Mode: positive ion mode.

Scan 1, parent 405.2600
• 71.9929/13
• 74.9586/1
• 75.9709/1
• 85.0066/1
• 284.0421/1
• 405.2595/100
Unknown. It comes off at 33.3 min.

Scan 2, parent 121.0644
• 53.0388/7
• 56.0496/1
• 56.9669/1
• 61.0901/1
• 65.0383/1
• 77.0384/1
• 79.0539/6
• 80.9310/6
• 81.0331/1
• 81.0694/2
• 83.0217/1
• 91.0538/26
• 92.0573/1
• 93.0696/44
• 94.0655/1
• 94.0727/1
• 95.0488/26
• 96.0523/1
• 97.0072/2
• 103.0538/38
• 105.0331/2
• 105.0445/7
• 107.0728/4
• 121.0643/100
Ion formula C8H9O+; adduct and structure open. Likely class: Benzene and substituted derivatives. Possibly formed in the source. It comes off at 33.4 min.
Peak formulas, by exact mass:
m/z 121.0643 C8H9O+ precursor
m/z 103.0538 C8H7+ (H2O lost)
m/z 95.0488 C6H7O+ (C2H2 lost)
m/z 93.0696 C7H9+ (CO lost)
m/z 91.0538 C7H7+ (CH2O lost)
m/z 79.0539 C6H7+ (C2H2O lost)
m/z 53.0388 C4H5+ (C4H4O lost)

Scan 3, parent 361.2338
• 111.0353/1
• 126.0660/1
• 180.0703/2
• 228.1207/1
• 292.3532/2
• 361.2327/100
Unassigned. It comes off at 33.4 min.

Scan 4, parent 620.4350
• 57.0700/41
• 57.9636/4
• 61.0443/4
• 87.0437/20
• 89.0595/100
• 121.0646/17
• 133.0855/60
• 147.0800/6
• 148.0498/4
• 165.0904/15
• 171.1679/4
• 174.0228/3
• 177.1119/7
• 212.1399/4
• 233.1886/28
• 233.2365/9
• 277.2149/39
Level 3: related to the [M+NH4]+ ion of Nonoxynol-9, CCCCCCCCCc1ccc(OCCOCCOCCOCCOCCOCCOCCOCCOCCO)cc1, with -CH2 (-14.0157 Da). 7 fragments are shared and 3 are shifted. Formula C32H58O10, [M+NH4]+. Most simply one CH2 fewer (demethylated form or lower homolog), position undetermined. The formula is firmer than the structure. It comes off at 33.4 min.
Peak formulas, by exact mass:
m/z 277.2149 C18H29O2+
m/z 233.1886 C16H25O+
m/z 177.1119 C8H17O4+
m/z 165.0904 C10H13O2+
m/z 147.0800 C10H11O+
m/z 133.0855 C6H13O3+
m/z 121.0646 C8H9O+
m/z 89.0595 C4H9O2+
m/z 87.0437 C4H7O2+
m/z 57.0700 C4H9+

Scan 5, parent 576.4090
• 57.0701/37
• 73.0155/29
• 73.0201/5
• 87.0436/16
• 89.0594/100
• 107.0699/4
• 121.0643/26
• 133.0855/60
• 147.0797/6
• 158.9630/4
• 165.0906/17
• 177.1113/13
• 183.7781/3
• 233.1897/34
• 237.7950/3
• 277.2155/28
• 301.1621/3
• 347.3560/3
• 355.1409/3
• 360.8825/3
Ion formula C30H58NO9+; adduct and structure open. It comes off at 33.4 min.
Peak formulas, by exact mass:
m/z 277.2155 C18H29O2+
m/z 233.1897 C16H25O+
m/z 177.1113 C8H17O4+
m/z 165.0906 C10H13O2+
m/z 147.0797 C10H11O+
m/z 133.0855 C6H13O3+
m/z 121.0643 C8H9O+
m/z 89.0594 C4H9O2+
m/z 87.0436 C4H7O2+
m/z 57.0701 C4H9+

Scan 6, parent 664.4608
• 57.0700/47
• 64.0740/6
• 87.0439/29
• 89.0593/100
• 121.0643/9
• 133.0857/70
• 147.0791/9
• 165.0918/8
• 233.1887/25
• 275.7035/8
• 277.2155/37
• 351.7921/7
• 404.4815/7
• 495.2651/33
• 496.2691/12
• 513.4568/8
Ion formula C34H66NO11+; adduct and structure open. Likely class: Benzene and substituted derivatives. It comes off at 33.5 min.
Peak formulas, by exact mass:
m/z 277.2155 C18H29O2+
m/z 233.1887 C16H25O+
m/z 147.0791 C10H11O+
m/z 133.0857 C6H13O3+
m/z 121.0643 C8H9O+
m/z 89.0593 C4H9O2+
m/z 87.0439 C4H7O2+
m/z 57.0700 C4H9+

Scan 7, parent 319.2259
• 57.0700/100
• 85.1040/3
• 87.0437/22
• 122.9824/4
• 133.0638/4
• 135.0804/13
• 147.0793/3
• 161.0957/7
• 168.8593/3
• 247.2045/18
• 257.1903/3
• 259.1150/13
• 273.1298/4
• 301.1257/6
Ion formula C20H31O3+; adduct and structure open. It comes off at 33.5 min.
Peak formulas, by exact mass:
m/z 247.2045 C17H27O+ (C3H4O2 lost)
m/z 161.0957 C11H13O+
m/z 135.0804 C9H11O+
m/z 87.0437 C4H7O2+
m/z 57.0700 C4H9+

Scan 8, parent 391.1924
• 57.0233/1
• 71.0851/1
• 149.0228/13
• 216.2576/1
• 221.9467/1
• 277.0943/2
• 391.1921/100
No annotation. It comes off at 33.5 min.

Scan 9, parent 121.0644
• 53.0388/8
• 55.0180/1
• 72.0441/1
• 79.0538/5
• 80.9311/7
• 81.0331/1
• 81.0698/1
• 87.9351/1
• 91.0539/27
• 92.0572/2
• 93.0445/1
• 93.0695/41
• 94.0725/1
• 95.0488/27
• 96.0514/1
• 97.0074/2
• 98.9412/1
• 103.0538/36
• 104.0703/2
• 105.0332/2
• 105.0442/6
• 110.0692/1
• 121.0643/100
Ion formula C8H9O+; adduct and structure open. Likely class: Benzene and substituted derivatives. Possibly formed in the source. It comes off at 33.5 min.
Peak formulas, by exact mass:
m/z 121.0643 C8H9O+ precursor
m/z 103.0538 C8H7+ (H2O lost)
m/z 95.0488 C6H7O+ (C2H2 lost)
m/z 93.0695 C7H9+ (CO lost)
m/z 91.0539 C7H7+ (CH2O lost)
m/z 79.0538 C6H7+ (C2H2O lost)
m/z 53.0388 C4H5+ (C4H4O lost)

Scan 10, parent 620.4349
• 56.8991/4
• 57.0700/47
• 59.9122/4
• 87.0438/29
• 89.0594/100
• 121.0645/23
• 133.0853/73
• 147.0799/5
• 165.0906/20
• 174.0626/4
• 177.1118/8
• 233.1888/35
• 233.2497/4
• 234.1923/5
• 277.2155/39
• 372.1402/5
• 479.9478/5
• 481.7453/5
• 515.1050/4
Level 3: related to the [M+NH4]+ ion of Nonoxynol-9, CCCCCCCCCc1ccc(OCCOCCOCCOCCOCCOCCOCCOCCOCCO)cc1, with -CH2 (-14.0157 Da). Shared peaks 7, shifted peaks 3. Likely C32H58O10, observed as [M+NH4]+. Reads as one CH2 fewer (demethylated form or lower homolog). The formula is firmer than the structure. It comes off at 33.6 min.
Peak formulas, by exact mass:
m/z 277.2155 C18H29O2+
m/z 233.1888 C16H25O+
m/z 177.1118 C8H17O4+
m/z 165.0906 C10H13O2+
m/z 147.0799 C10H11O+
m/z 133.0853 C6H13O3+
m/z 121.0645 C8H9O+
m/z 89.0594 C4H9O2+
m/z 87.0438 C4H7O2+
m/z 57.0700 C4H9+

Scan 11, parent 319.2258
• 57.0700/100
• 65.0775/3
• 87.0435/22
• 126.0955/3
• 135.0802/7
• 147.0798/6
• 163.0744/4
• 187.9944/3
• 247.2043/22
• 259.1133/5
Ion formula C20H31O3+; adduct and structure open. Likely class: Benzene and substituted derivatives. It comes off at 33.7 min.
Peak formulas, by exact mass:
m/z 247.2043 C17H27O+ (C3H4O2 lost)
m/z 163.0744 C10H11O2+
m/z 147.0798 C10H11O+
m/z 135.0802 C9H11O+
m/z 87.0435 C4H7O2+
m/z 57.0700 C4H9+

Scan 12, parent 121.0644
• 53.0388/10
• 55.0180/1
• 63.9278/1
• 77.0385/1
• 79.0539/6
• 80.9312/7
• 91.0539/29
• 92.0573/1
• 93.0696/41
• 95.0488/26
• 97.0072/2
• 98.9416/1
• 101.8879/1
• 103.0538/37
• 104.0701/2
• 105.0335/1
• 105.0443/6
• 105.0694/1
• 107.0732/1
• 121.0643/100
Ion formula C8H9O+; adduct and structure open. Likely class: Benzene and substituted derivatives. Possibly formed in the source. It comes off at 33.7 min.
Peak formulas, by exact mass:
m/z 121.0643 C8H9O+ precursor
m/z 103.0538 C8H7+ (H2O lost)
m/z 95.0488 C6H7O+ (C2H2 lost)
m/z 93.0696 C7H9+ (CO lost)
m/z 91.0539 C7H7+ (CH2O lost)
m/z 79.0539 C6H7+ (C2H2O lost)
m/z 53.0388 C4H5+ (C4H4O lost)

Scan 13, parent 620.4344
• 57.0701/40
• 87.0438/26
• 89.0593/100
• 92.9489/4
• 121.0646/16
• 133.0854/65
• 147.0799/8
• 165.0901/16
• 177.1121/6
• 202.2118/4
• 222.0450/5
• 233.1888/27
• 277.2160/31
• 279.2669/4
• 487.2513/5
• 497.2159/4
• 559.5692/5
Level 3: related to the [M+NH4]+ ion of Nonoxynol-9, CCCCCCCCCc1ccc(OCCOCCOCCOCCOCCOCCOCCOCCOCCO)cc1, with -CH2 (-14.0157 Da). (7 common, 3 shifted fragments) Ion C32H62NO10+, neutral C32H58O10. Reads as one CH2 fewer (demethylated form or lower homolog). The link is tentative. It comes off at 33.8 min.
Peak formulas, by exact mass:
m/z 277.2160 C18H29O2+
m/z 233.1888 C16H25O+
m/z 177.1121 C8H17O4+
m/z 165.0901 C10H13O2+
m/z 147.0799 C10H11O+
m/z 133.0854 C6H13O3+
m/z 121.0646 C8H9O+
m/z 89.0593 C4H9O2+
m/z 87.0438 C4H7O2+
m/z 57.0701 C4H9+

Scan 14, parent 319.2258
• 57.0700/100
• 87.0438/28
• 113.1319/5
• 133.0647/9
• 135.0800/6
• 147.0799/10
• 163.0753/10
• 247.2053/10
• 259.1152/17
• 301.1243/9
Ion formula C20H31O3+; adduct and structure open. Likely class: Benzene and substituted derivatives. It comes off at 33.8 min.
Peak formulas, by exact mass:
m/z 247.2053 C17H27O+ (C3H4O2 lost)
m/z 163.0753 C10H11O2+
m/z 147.0799 C10H11O+
m/z 135.0800 C9H11O+
m/z 133.0647 C9H9O+
m/z 113.1319 C8H17+
m/z 87.0438 C4H7O2+
m/z 57.0700 C4H9+

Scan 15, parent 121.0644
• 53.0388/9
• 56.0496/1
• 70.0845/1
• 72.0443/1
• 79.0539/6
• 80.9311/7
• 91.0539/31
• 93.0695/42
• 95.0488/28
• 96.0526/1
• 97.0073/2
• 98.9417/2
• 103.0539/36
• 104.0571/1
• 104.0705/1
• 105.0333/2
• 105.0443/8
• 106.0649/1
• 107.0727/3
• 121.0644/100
Ion formula C8H9O+; adduct and structure open. Likely class: Benzene and substituted derivatives. Possibly formed in the source. It comes off at 33.9 min.
Peak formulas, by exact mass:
m/z 121.0644 C8H9O+ precursor
m/z 105.0333 C7H5O+ (CH4 lost)
m/z 103.0539 C8H7+ (H2O lost)
m/z 95.0488 C6H7O+ (C2H2 lost)
m/z 93.0695 C7H9+ (CO lost)
m/z 91.0539 C7H7+ (CH2O lost)
m/z 79.0539 C6H7+ (C2H2O lost)
m/z 53.0388 C4H5+ (C4H4O lost)

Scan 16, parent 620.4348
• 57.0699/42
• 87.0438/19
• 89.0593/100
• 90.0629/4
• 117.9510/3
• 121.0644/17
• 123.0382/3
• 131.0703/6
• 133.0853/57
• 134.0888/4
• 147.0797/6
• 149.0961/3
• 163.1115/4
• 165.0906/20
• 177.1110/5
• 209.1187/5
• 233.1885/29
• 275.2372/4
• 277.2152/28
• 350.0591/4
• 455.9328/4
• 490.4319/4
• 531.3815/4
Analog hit: Nonoxynol-9 | CCCCCCCCCc1ccc(OCCOCCOCCOCCOCCOCCOCCOCCOCCO)cc1 | [M+NH4]+ | delta -14.0157 | -CH2. (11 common, 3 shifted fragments) Formula C32H58O10, [M+NH4]+. Reads as one CH2 fewer (demethylated form or lower homolog). The link is tentative. It comes off at 33.9 min.
Peak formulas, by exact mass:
m/z 277.2152 C18H29O2+
m/z 233.1885 C16H25O+
m/z 177.1110 C8H17O4+
m/z 165.0906 C10H13O2+
m/z 163.1115 C11H15O+
m/z 149.0961 C10H13O+
m/z 147.0797 C10H11O+
m/z 133.0853 C6H13O3+
m/z 131.0703 C6H11O3+
m/z 121.0644 C8H9O+
m/z 89.0593 C4H9O2+
m/z 87.0438 C4H7O2+
m/z 57.0699 C4H9+

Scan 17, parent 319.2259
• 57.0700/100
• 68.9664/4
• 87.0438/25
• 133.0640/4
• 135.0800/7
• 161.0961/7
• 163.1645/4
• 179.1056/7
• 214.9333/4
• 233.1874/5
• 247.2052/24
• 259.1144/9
Ion formula C20H31O3+; adduct and structure open. Likely class: Benzene and substituted derivatives. It comes off at 34.0 min.
Peak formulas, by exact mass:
m/z 247.2052 C17H27O+ (C3H4O2 lost)
m/z 179.1056 C11H15O2+
m/z 161.0961 C11H13O+
m/z 135.0800 C9H11O+
m/z 87.0438 C4H7O2+
m/z 57.0700 C4H9+

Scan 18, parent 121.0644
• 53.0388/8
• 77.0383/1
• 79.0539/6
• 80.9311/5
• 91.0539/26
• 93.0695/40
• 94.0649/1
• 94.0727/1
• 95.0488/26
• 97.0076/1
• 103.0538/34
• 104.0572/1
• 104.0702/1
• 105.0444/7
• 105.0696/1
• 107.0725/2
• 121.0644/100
Ion formula C8H9O+; adduct and structure open. Likely class: Benzene and substituted derivatives. Possibly formed in the source. It comes off at 34.1 min.
Peak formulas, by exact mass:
m/z 121.0644 C8H9O+ precursor
m/z 103.0538 C8H7+ (H2O lost)
m/z 95.0488 C6H7O+ (C2H2 lost)
m/z 93.0695 C7H9+ (CO lost)
m/z 91.0539 C7H7+ (CH2O lost)
m/z 79.0539 C6H7+ (C2H2O lost)
m/z 53.0388 C4H5+ (C4H4O lost)

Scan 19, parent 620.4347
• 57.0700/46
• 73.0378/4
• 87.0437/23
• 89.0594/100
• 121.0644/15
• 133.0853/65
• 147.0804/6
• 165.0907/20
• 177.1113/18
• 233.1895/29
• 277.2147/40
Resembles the [M+NH4]+ spectrum of Nonoxynol-9 (CCCCCCCCCc1ccc(OCCOCCOCCOCCOCCOCCOCCOCCOCCO)cc1, m/z 634.4525); the precursor differs by -CH2. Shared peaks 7, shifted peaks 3. Likely C32H58O10, observed as [M+NH4]+. Suggests one CH2 fewer (demethylated form or lower homolog). The formula is firmer than the structure. It comes off at 34.1 min.
Peak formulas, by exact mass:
m/z 277.2147 C18H29O2+
m/z 233.1895 C16H25O+
m/z 177.1113 C8H17O4+
m/z 165.0907 C10H13O2+
m/z 147.0804 C10H11O+
m/z 133.0853 C6H13O3+
m/z 121.0644 C8H9O+
m/z 89.0594 C4H9O2+
m/z 87.0437 C4H7O2+
m/z 57.0700 C4H9+

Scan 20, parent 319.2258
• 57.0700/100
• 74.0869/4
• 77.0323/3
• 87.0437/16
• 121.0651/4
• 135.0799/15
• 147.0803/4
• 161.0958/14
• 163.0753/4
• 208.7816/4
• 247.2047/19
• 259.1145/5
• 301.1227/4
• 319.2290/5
Ion formula C20H31O3+; adduct and structure open. It comes off at 34.2 min.
Peak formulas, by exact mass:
m/z 319.2290 C20H31O3+ precursor
m/z 247.2047 C17H27O+ (C3H4O2 lost)
m/z 161.0958 C11H13O+
m/z 147.0803 C10H11O+
m/z 135.0799 C9H11O+
m/z 121.0651 C8H9O+
m/z 87.0437 C4H7O2+
m/z 57.0700 C4H9+

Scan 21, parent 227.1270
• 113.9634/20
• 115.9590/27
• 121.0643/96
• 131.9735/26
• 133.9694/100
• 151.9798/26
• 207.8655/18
Not annotated. It comes off at 34.3 min.

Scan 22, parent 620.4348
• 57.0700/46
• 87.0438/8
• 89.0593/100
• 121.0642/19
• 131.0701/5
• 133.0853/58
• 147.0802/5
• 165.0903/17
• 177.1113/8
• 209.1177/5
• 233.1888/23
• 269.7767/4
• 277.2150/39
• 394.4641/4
Level 3: related to the [M+NH4]+ ion of Nonoxynol-9, CCCCCCCCCc1ccc(OCCOCCOCCOCCOCCOCCOCCOCCOCCO)cc1, with -CH2 (-14.0157 Da). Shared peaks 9, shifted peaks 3. Ion C32H62NO10+, neutral C32H58O10. Likely change: one CH2 fewer (demethylated form or lower homolog). The scaffold is a hypothesis. It comes off at 34.3 min.
Peak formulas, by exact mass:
m/z 277.2150 C18H29O2+
m/z 233.1888 C16H25O+
m/z 177.1113 C8H17O4+
m/z 165.0903 C10H13O2+
m/z 147.0802 C10H11O+
m/z 133.0853 C6H13O3+
m/z 131.0701 C6H11O3+
m/z 121.0642 C8H9O+
m/z 89.0593 C4H9O2+
m/z 87.0438 C4H7O2+
m/z 57.0700 C4H9+

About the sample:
Organism or sample type: Staphylococcus aureus
MS platform: Q Exactive Plus
Material: purified lipoprotein Lpl1 tryptic digest
Extract: trypsin digest in MeOH/H2O 1:1
Strain: SA113
Project: Staphylococcus aureus lipopeptides
